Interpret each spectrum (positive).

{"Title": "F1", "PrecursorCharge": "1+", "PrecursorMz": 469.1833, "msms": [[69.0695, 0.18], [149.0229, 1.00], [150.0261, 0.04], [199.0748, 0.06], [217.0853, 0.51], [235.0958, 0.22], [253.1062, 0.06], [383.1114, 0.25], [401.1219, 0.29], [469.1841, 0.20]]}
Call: Ion formula probably C26H29O8+. Confidence 0.58. Elutes at 16.9 min.
Assigned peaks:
469.1841 precursor
401.1219 C21H21O8+ loss of C5H8
383.1114 C21H19O7+ loss of C5H10O
253.1062 C13H17O5+
235.0958 C13H15O4+
217.0853 C13H13O3+
199.0748 C13H11O2+
149.0229 C8H5O3+
69.0695 C5H9+

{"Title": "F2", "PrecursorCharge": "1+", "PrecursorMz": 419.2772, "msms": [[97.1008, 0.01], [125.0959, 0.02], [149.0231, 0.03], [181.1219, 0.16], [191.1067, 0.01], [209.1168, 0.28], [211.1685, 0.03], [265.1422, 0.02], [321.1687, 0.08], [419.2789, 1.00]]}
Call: Ion formula C25H39O5+; adduct and structure open. Likely class: Prenol lipids. Confidence 1.00. Elutes at 17.3 min.
Assigned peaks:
419.2789 precursor
321.1687 C18H25O5+ loss of C7H14
265.1422 C15H21O4+
211.1685 C13H23O2+
209.1168 C12H17O3+
191.1067 C12H15O2+
181.1219 C11H17O2+
149.0231 C8H5O3+
125.0959 C8H13O+
97.1008 C7H13+

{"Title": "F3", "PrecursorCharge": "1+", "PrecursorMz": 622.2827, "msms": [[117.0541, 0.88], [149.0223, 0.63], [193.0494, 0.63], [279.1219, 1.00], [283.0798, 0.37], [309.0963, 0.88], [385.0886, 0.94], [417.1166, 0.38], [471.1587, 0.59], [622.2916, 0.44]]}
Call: Ion C31H44NO12+, likely [M+NH4]+ of C31H40O12; structure open. Confidence 0.93. Elutes at 16.4 min.
Assigned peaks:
622.2916 precursor
417.1166 C21H21O9+
309.0963 C15H17O7+
283.0798 C13H15O7+
279.1219 C15H19O5+
193.0494 C10H9O4+
149.0223 C8H5O3+
117.0541 C5H9O3+

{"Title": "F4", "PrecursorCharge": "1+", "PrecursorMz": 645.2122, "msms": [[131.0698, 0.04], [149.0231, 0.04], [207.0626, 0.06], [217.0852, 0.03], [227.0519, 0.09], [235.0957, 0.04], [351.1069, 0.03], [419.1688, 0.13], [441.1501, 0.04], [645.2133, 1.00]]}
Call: Ion C30H38NaO14+, likely [M+Na]+ of C30H38O14; structure open. Confidence 0.93. Elutes at 16.1 min.
Assigned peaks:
645.2133 precursor
441.1501 C22H26NaO8+
419.1688 C22H27O8+
351.1069 C17H19O8+
235.0957 C13H15O4+
227.0519 C8H12NaO6+
217.0852 C13H13O3+
207.0626 C9H12NaO4+
149.0231 C8H5O3+
131.0698 C6H11O3+

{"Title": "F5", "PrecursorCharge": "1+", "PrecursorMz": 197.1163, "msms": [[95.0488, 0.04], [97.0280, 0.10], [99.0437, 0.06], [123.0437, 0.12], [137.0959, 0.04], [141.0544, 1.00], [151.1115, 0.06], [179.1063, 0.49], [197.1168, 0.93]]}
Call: Ion C11H17O3+, likely [M+H]+ of C11H16O3; structure open. Confidence 0.85. Elutes at 16.5 min.
Assigned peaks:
197.1168 precursor
179.1063 C11H15O2+ loss of H2O
151.1115 C10H15O+ loss of CH2O2
141.0544 C7H9O3+ loss of C4H8
123.0437 C7H7O2+ loss of C4H10O
99.0437 C5H7O2+ loss of C6H10O
97.0280 C5H5O2+
Ranked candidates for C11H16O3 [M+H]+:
5,5-dimethyl-2-(2-oxopropyl)cyclohexane-1,3-dione, CC(=O)CC1C(=O)CC(C)(C)CC1=O, p=7%
2-tert-butyl-4,8-dioxatricyclo[4.2.1.03,7]nonan-5-one, CC(C)(C)C1C2CC3C(=O)OC1C3O2, p=3%
other, p=90%

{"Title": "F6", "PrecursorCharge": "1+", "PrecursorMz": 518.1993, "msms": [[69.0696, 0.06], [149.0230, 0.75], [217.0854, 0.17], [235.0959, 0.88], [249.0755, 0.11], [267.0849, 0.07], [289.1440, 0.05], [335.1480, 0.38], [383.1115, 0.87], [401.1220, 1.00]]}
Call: Ion C26H32NO10+, likely [M+NH4]+ of C26H28O10; structure open. Confidence 0.96. Elutes at 16.5 min.
Assigned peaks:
401.1220 C21H21O8+
383.1115 C21H19O7+
335.1480 C18H23O6+
267.0849 C13H15O6+
249.0755 C13H13O5+
235.0959 C13H15O4+
217.0854 C13H13O3+
149.0230 C8H5O3+
69.0696 C5H9+

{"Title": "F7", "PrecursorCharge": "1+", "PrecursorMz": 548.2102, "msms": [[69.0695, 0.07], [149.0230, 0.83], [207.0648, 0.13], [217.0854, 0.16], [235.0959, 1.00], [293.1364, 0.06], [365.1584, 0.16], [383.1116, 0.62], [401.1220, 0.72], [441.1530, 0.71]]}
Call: Ion C27H34NO11+, likely [M+NH4]+ of C27H30O11; structure open. Confidence 0.99. Elutes at 16.2 min.
Assigned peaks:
441.1530 C24H25O8+
401.1220 C21H21O8+
383.1116 C21H19O7+
365.1584 C19H25O7+
235.0959 C13H15O4+
217.0854 C13H13O3+
207.0648 C11H11O4+
149.0230 C8H5O3+
69.0695 C5H9+

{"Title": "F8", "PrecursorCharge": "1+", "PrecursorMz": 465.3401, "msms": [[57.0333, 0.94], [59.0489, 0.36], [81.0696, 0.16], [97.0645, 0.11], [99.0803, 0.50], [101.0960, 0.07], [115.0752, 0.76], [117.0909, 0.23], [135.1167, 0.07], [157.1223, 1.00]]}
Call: Ion formula C24H49O8+; adduct and structure open. Likely class: Organooxygen compounds. Confidence 0.99. Elutes at 16.3 min.
Assigned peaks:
157.1223 C9H17O2+
135.1167 C10H15+
117.0909 C6H13O2+
115.0752 C6H11O2+
101.0960 C6H13O+
99.0803 C6H11O+
97.0645 C6H9O+
81.0696 C6H9+
59.0489 C3H7O+
57.0333 C3H5O+

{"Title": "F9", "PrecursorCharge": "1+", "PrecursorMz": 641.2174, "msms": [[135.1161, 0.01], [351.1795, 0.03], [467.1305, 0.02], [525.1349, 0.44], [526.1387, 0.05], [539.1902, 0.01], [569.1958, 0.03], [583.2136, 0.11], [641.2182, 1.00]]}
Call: Ion C31H38NaO13+, likely [M+Na]+ of C31H38O13; structure open. Confidence 0.95. Elutes at 16.5 min.
Assigned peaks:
641.2182 precursor
569.1958 C28H34NaO11+ loss of C3H4O2
525.1349 C25H26NaO11+
467.1305 C23H24NaO9+
351.1795 C19H27O6+

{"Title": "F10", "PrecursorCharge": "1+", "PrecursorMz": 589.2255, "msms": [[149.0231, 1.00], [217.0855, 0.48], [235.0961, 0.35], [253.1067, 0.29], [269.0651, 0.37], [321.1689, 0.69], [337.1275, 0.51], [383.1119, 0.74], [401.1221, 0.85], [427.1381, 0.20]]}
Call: Ion formula probably C30H37O12+. Confidence 0.81. Elutes at 17.0 min.
Assigned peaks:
427.1381 C23H23O8+
401.1221 C21H21O8+
383.1119 C21H19O7+
337.1275 C17H21O7+
321.1689 C18H25O5+
269.0651 C12H13O7+
253.1067 C13H17O5+
235.0961 C13H15O4+
217.0855 C13H13O3+
149.0231 C8H5O3+

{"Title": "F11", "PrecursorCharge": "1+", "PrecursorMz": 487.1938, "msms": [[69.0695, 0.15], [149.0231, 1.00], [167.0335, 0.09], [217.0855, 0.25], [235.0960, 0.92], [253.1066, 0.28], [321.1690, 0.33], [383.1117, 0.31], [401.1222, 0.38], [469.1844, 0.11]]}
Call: Ion formula C26H31O9+; adduct and structure open. Confidence 0.94. Elutes at 16.8 min.
Assigned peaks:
469.1844 C26H29O8+ loss of H2O
401.1222 C21H21O8+ loss of C5H10O
383.1117 C21H19O7+
321.1690 C18H25O5+
253.1066 C13H17O5+
235.0960 C13H15O4+
217.0855 C13H13O3+
167.0335 C8H7O4+
149.0231 C8H5O3+
69.0695 C5H9+

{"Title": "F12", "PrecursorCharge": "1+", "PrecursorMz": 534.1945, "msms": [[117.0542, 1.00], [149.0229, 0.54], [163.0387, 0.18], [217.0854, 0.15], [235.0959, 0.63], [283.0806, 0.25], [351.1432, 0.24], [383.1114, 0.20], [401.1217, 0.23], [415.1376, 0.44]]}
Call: Ion C26H32NO11+, likely [M+NH4]+ of C26H28O11; structure open. Confidence 0.96. Elutes at 16.5 min.
Assigned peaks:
415.1376 C22H23O8+
401.1217 C21H21O8+
383.1114 C21H19O7+
351.1432 C18H23O7+
283.0806 C13H15O7+
235.0959 C13H15O4+
217.0854 C13H13O3+
163.0387 C9H7O3+
149.0229 C8H5O3+
117.0542 C5H9O3+

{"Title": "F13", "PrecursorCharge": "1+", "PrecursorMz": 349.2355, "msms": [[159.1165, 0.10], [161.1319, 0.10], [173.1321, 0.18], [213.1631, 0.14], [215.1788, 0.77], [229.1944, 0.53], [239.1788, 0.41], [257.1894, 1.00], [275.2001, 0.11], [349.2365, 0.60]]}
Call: Ion formula C21H33O4+; adduct and structure open. Confidence 1.00. Elutes at 16.6 min.
Assigned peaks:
349.2365 precursor
275.2001 C18H27O2+ loss of C3H6O2
257.1894 C18H25O+ loss of C3H8O3
239.1788 C18H23+
229.1944 C17H25+
215.1788 C16H23+
213.1631 C16H21+
173.1321 C13H17+
161.1319 C12H17+
159.1165 C12H15+

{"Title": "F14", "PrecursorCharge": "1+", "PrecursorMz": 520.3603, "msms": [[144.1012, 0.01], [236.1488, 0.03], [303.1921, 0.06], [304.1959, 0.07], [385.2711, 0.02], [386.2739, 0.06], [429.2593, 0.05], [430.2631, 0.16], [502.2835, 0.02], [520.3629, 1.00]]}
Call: LDGTS 20:5, C30H49NO6, [M+H]+; lyso-DGTS or lyso-DGTA betaine lipid by its class-specific fragments. Elutes at 16.0 min.
Assigned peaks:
520.3629 precursor
236.1488 C10H22NO5+
144.1012 C7H14NO2+

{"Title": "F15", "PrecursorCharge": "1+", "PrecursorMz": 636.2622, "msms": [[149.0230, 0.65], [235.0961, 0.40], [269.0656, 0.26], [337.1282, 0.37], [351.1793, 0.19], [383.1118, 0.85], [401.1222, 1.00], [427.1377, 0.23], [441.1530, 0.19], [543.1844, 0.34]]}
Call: Ion C31H42NO13+, likely [M+NH4]+ of C31H38O13; structure open. Confidence 0.97. Elutes at 16.5 min.
Assigned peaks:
543.1844 C28H31O11+ loss of C3H11NO2
441.1530 C24H25O8+
427.1377 C23H23O8+
401.1222 C21H21O8+
383.1118 C21H19O7+
351.1793 C19H27O6+
337.1282 C17H21O7+
269.0656 C12H13O7+
235.0961 C13H15O4+
149.0230 C8H5O3+

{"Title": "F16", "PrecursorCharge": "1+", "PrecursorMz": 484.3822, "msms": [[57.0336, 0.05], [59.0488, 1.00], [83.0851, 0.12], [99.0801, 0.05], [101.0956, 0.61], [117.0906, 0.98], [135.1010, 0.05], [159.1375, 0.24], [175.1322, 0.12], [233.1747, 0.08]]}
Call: Ion C24H54NO8+, likely [M+NH4]+ of C24H50O8; structure open. Confidence 0.96. Elutes at 16.8 min.
Assigned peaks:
233.1747 C12H25O4+
175.1322 C9H19O3+
159.1375 C9H19O2+
135.1010 C6H15O3+
117.0906 C6H13O2+
101.0956 C6H13O+
99.0801 C6H11O+
83.0851 C6H11+
59.0488 C3H7O+
57.0336 C3H5O+
Ranked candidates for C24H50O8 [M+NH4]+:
CCCOC(C)COC(C)COC(C)COC(C)COC(C)COC(C)COC(C)CO, p=33%
CC(O)COC(C)COC(C)COC(C)COC(C)COC(C)COC(C)COC(C)C (in silico), p=13%
other, p=54%

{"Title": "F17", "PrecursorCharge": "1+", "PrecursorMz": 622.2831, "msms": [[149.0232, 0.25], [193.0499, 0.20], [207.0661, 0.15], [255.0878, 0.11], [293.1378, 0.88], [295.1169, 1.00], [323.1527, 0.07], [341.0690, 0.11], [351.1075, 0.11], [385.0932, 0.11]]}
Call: Ion C31H44NO12+, likely [M+NH4]+ of C31H40O12; structure open. Likely class: Carboxylic acids and derivatives. Confidence 0.92. Elutes at 16.0 min.
Assigned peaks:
351.1075 C17H19O8+
295.1169 C15H19O6+
293.1378 C16H21O5+
255.0878 C15H13NO3+•
193.0499 C10H9O4+
149.0232 C8H5O3+

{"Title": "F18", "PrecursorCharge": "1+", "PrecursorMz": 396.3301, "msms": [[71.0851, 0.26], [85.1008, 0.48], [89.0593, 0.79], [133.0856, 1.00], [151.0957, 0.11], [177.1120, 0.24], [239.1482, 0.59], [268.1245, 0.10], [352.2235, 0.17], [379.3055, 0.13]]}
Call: Ion C20H46NO6+, likely [M+NH4]+ of C20H42O6; structure open. Confidence 0.95. Elutes at 17.4 min.
Assigned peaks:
379.3055 C20H43O6+ loss of NH3
239.1482 C10H23O6+
177.1120 C8H17O4+
151.0957 C6H15O4+
133.0856 C6H13O3+
89.0593 C4H9O2+
85.1008 C6H13+
71.0851 C5H11+
Ranked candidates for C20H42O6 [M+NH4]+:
2-[2-[2-[2-(2-decoxyethoxy)ethoxy]ethoxy]ethoxy]ethanol, CCCCCCCCCCOCCOCCOCCOCCOCCO, p=52%
CCCCC(C)CCCCOCCOCCOCCOCCOCCO, p=6%
CCCCCCC(C)CCOCCOCCOCCOCCOCCO, p=5%
CC(C)CCCCCCCOCCOCCOCCOCCOCCO, p=4%
CCCCCC(C)CCCOCCOCCOCCOCCOCCO, p=4%
other, p=29%

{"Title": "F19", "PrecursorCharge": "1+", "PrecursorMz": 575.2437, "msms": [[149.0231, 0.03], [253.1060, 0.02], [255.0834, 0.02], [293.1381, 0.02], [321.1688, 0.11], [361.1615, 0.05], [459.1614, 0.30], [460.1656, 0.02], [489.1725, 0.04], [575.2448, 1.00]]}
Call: Ion C28H40NaO11+, likely [M+Na]+ of C28H40O11; structure open. Confidence 0.93. Elutes at 16.5 min.
Assigned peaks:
575.2448 precursor
459.1614 C22H28NaO9+
361.1615 C18H26NaO6+
321.1688 C18H25O5+
293.1381 C16H21O5+
255.0834 C10H16NaO6+
253.1060 C13H17O5+
149.0231 C8H5O3+

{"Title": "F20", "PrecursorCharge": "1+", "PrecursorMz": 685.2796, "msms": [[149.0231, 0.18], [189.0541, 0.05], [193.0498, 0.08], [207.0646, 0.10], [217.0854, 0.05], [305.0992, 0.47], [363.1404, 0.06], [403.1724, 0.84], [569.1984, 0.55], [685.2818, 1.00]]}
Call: Ion C34H46NaO13+, likely [M+Na]+ of C34H46O13; structure open. Confidence 0.95. Elutes at 17.4 min.
Assigned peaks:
685.2818 precursor
569.1984 C28H34NaO11+
403.1724 C20H28NaO7+
363.1404 C17H24NaO7+
305.0992 C14H18NaO6+
217.0854 C13H13O3+
207.0646 C11H11O4+
193.0498 C10H9O4+
189.0541 C11H9O3+
149.0231 C8H5O3+

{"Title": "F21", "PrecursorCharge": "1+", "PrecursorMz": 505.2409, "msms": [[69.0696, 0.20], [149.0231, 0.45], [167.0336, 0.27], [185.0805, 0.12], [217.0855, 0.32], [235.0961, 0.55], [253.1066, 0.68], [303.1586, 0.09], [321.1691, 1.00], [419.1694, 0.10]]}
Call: Ion formula probably C27H37O9+. Confidence 0.64. Elutes at 17.0 min.
Assigned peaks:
419.1694 C22H27O8+ loss of C5H10O
321.1691 C18H25O5+
303.1586 C18H23O4+
253.1066 C13H17O5+
235.0961 C13H15O4+
217.0855 C13H13O3+
185.0805 C9H13O4+
167.0336 C8H7O4+
149.0231 C8H5O3+
69.0696 C5H9+

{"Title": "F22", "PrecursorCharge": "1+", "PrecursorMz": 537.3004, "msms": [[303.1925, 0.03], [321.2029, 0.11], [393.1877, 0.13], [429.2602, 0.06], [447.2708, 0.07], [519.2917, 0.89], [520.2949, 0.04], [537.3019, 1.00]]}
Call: Ion C27H46NaO9+, likely [M+Na]+ of C27H46O9; structure open. Confidence 0.98. Elutes at 16.0 min.
Assigned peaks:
537.3019 precursor
519.2917 C27H44NaO8+ loss of H2O
447.2708 C24H40NaO6+ loss of C3H6O3
429.2602 C24H38NaO5+
393.1877 C19H30NaO7+
321.2029 C17H30NaO4+

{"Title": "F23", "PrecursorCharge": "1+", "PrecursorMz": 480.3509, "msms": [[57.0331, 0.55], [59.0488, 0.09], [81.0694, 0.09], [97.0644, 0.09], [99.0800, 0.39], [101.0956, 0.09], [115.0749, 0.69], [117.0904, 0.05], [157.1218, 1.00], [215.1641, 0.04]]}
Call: Ion C24H50NO8+, likely [M+NH4]+ of C24H46O8; structure open. Confidence 0.97. Elutes at 17.0 min.
Assigned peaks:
215.1641 C12H23O3+
157.1218 C9H17O2+
117.0904 C6H13O2+
115.0749 C6H11O2+
101.0956 C6H13O+
99.0800 C6H11O+
97.0644 C6H9O+
81.0694 C6H9+
59.0488 C3H7O+
57.0331 C3H5O+

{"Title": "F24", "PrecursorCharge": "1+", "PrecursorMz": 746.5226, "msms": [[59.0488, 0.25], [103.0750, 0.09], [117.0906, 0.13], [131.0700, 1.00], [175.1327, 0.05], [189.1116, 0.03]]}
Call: Ion C36H76NO14+, likely [M+NH4]+ of C36H72O14; structure open. Likely class: Organooxygen compounds. Confidence 0.94. Elutes at 17.3 min.
Assigned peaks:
175.1327 C9H19O3+
131.0700 C6H11O3+
117.0906 C6H13O2+
103.0750 C5H11O2+
59.0488 C3H7O+
Ranked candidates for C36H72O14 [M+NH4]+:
CC(O)COC(C)COC(C)COC(C)COC(C)COC(C)COC(C)COC(C)COC(C)COC(C)COC(C)COCCC(=O)O, p=16%
other, p=84%

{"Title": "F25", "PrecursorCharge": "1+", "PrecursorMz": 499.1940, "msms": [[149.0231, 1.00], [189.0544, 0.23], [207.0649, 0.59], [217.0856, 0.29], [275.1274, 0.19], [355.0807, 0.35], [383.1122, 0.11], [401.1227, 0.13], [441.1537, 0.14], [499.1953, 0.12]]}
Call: Ion formula probably C27H31O9+. Confidence 0.84. Elutes at 16.2 min.
Assigned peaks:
499.1953 precursor
441.1537 C24H25O8+ loss of C3H6O
401.1227 C21H21O8+ loss of C6H10O
383.1122 C21H19O7+
355.0807 C19H15O7+
275.1274 C16H19O4+
217.0856 C13H13O3+
207.0649 C11H11O4+
189.0544 C11H9O3+
149.0231 C8H5O3+

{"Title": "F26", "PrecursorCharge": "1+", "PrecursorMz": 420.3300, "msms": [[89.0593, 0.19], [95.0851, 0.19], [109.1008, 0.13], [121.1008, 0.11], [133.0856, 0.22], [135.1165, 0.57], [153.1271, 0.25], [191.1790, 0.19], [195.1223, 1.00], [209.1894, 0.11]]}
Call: Ion C22H46NO6+, likely [M+NH4]+ of C22H42O6; structure open. Confidence 0.90. Elutes at 16.1 min.
Assigned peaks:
209.1894 C14H25O+
195.1223 C8H19O5+
191.1790 C14H23+
153.1271 C10H17O+
135.1165 C10H15+
121.1008 C9H13+
109.1008 C8H13+
95.0851 C7H11+

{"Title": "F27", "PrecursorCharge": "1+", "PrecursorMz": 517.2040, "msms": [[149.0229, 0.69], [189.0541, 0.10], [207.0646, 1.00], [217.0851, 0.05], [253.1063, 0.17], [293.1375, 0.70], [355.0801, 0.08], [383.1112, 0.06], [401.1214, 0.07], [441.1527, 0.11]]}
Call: Ion formula C27H33O10+; adduct and structure open. Confidence 0.92. Elutes at 15.9 min.
Assigned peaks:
441.1527 C24H25O8+ loss of C3H8O2
401.1214 C21H21O8+
383.1112 C21H19O7+
355.0801 C19H15O7+
293.1375 C16H21O5+
253.1063 C13H17O5+
217.0851 C13H13O3+
207.0646 C11H11O4+
189.0541 C11H9O3+
149.0229 C8H5O3+

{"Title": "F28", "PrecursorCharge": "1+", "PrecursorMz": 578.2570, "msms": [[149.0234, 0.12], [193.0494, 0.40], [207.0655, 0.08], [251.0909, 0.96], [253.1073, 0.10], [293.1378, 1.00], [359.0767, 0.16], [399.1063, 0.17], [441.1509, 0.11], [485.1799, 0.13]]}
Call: Ion C29H40NO11+, likely [M+NH4]+ of C29H36O11; structure open. Confidence 0.96. Elutes at 16.2 min.
Assigned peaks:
485.1799 C26H29O9+ loss of C3H11NO2
293.1378 C16H21O5+
253.1073 C13H17O5+
251.0909 C13H15O5+
207.0655 C11H11O4+
193.0494 C10H9O4+
149.0234 C8H5O3+

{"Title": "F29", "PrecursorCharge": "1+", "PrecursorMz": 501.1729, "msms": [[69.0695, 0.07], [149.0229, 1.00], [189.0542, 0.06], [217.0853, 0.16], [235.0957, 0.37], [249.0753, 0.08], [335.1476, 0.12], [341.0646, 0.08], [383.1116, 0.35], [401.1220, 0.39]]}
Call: Ion formula C26H29O10+; adduct and structure open. Confidence 0.95. Elutes at 16.6 min.
Assigned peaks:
401.1220 C21H21O8+
383.1116 C21H19O7+
341.0646 C18H13O7+
335.1476 C18H23O6+
249.0753 C13H13O5+
235.0957 C13H15O4+
217.0853 C13H13O3+
189.0542 C11H9O3+
149.0229 C8H5O3+
69.0695 C5H9+

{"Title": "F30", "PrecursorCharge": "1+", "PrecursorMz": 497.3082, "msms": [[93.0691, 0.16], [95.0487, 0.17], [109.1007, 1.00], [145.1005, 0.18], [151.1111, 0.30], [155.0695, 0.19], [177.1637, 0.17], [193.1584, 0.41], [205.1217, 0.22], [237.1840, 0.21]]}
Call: Ion formula C27H45O8+; adduct and structure open. Confidence 0.95. Elutes at 16.0 min.
Assigned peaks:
237.1840 C15H25O2+
205.1217 C13H17O2+
193.1584 C13H21O+
177.1637 C13H21+
155.0695 C8H11O3+
151.1111 C10H15O+
145.1005 C11H13+
109.1007 C8H13+
95.0487 C6H7O+
93.0691 C7H9+

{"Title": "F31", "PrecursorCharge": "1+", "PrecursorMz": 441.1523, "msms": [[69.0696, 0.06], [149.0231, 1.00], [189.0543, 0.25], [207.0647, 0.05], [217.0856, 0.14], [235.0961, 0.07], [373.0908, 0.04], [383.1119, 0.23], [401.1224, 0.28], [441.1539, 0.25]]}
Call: Ion formula C24H25O8+; adduct and structure open. Likely class: Benzene and substituted derivatives. Confidence 0.94. Elutes at 16.4 min.
Assigned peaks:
441.1539 precursor
401.1224 C21H21O8+ loss of C3H4
383.1119 C21H19O7+ loss of C3H6O
373.0908 C19H17O8+ loss of C5H8
235.0961 C13H15O4+
217.0856 C13H13O3+
207.0647 C11H11O4+
189.0543 C11H9O3+
149.0231 C8H5O3+
69.0696 C5H9+

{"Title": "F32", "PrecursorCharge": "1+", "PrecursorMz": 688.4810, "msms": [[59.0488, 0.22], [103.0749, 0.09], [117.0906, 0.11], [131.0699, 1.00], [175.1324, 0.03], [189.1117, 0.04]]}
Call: Ion C33H70NO13+, likely [M+NH4]+ of C33H66O13; structure open. Likely class: Organooxygen compounds. Confidence 0.95. Elutes at 16.4 min.
Assigned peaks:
131.0699 C6H11O3+
117.0906 C6H13O2+
103.0749 C5H11O2+
59.0488 C3H7O+
Ranked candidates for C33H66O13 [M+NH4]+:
CC(O)COC(C)COC(C)COC(C)COC(C)COC(C)COC(C)COC(C)COC(C)COC(C)COC(C)C(=O)O (in silico), p=10%
CC(O)COC(C)COC(C)COC(C)COC(C)COC(C)COC(C)COC(C)COC(C)COC(C)COCCC(=O)O, p=8%
other, p=82%

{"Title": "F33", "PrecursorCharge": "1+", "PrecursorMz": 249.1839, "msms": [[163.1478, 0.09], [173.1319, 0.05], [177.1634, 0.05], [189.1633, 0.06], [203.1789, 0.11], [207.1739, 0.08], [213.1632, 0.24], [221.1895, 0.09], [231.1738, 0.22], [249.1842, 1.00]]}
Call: Ion C16H25O2+, likely [M+H]+ of C16H24O2; structure open. Confidence 0.77. Elutes at 16.2 min.
Assigned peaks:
249.1842 precursor
231.1738 C16H23O+ loss of H2O
221.1895 C15H25O+ loss of CO
213.1632 C16H21+ loss of 2 H2O
207.1739 C14H23O+ loss of C2H2O
203.1789 C15H23+ loss of CH2O2
189.1633 C14H21+ loss of C2H4O2
177.1634 C13H21+ loss of C3H4O2
173.1319 C13H17+ loss of C3H8O2
163.1478 C12H19+ loss of C4H6O2

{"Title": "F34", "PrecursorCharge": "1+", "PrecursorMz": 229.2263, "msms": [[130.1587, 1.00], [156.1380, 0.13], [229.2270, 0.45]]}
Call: Ion C13H29N2O+, likely [M+H]+ of C13H28N2O; structure open. Confidence 0.99. Elutes at 16.8 min.
Assigned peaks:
229.2270 precursor
156.1380 C9H18NO+ loss of C4H11N
130.1587 C8H20N+ loss of C5H9NO
Ranked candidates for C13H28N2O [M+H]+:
1,1,3-tributylurea, CCCCNC(=O)N(CCCC)CCCC, p=28%
other, p=72%

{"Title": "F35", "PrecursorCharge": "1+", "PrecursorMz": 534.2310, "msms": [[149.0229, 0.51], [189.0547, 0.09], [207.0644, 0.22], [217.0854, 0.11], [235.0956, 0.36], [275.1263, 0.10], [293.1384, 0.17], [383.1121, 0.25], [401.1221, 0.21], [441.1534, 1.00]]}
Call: Ion C27H36NO10+, likely [M+NH4]+ of C27H32O10; structure open. Confidence 0.97. Elutes at 16.1 min.
Assigned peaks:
441.1534 C24H25O8+ loss of C3H11NO2
401.1221 C21H21O8+
293.1384 C16H21O5+
275.1263 C16H19O4+
235.0956 C13H15O4+
217.0854 C13H13O3+
207.0644 C11H11O4+
189.0547 C11H9O3+
149.0229 C8H5O3+

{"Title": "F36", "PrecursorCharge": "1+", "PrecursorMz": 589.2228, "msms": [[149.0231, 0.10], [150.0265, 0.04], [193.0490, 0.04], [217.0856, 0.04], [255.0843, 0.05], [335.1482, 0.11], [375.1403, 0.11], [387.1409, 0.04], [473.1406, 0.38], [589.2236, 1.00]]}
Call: Ion C28H38NaO12+, likely [M+Na]+ of C28H38O12; structure open. Confidence 0.97. Elutes at 16.3 min.
Assigned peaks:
589.2236 precursor
473.1406 C22H26NaO10+
387.1409 C19H24NaO7+
375.1403 C18H24NaO7+
335.1482 C18H23O6+
217.0856 C13H13O3+
193.0490 C10H9O4+
149.0231 C8H5O3+

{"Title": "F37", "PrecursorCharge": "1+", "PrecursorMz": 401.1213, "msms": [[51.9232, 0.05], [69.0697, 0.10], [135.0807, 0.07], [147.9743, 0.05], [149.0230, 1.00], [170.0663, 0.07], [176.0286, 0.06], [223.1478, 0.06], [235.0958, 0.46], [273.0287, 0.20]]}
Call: Ion C21H21O8+, likely [M+H]+ of C21H20O8; structure open. Confidence 0.92. Elutes at 16.9 min.
Assigned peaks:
235.0958 C13H15O4+
223.1478 C17H19+
149.0230 C8H5O3+
135.0807 C9H11O+
69.0697 C5H9+
Ranked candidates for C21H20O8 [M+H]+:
CC(C)(COC(=O)c1ccc(C(=O)O)cc1)COC(=O)c1ccc(C(=O)O)cc1, p=11%
CC(C)(COC(=O)c1ccccc1C(=O)O)COC(=O)c1ccccc1C(=O)O, p=11%
CC(C)(COC(=O)c1cccc(C(=O)O)c1)COC(=O)c1cccc(C(=O)O)c1, p=9%
4-[5-(4-carboxybenzoyl)oxypentoxycarbonyl]benzoic acid, O=C(O)c1ccc(C(=O)OCCCCCOC(=O)c2ccc(C(=O)O)cc2)cc1, p=5%
other, p=64%

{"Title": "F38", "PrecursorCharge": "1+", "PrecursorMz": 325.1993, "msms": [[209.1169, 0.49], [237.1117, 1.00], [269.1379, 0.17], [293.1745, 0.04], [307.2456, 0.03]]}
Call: Ion formula probably C18H29O5+. Confidence 0.84. Elutes at 17.4 min.
Assigned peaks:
269.1379 C14H21O5+ loss of C4H8
237.1117 C13H17O4+ loss of C5H12O
209.1169 C12H17O3+

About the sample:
Source given for the study: environmental samples
Mass spectrometer: LTQ Orbitrap Elite
Sample metadata: material: bulk seawater dissolved organic matter; extract: solid phase extraction, PPL 200 mg
Data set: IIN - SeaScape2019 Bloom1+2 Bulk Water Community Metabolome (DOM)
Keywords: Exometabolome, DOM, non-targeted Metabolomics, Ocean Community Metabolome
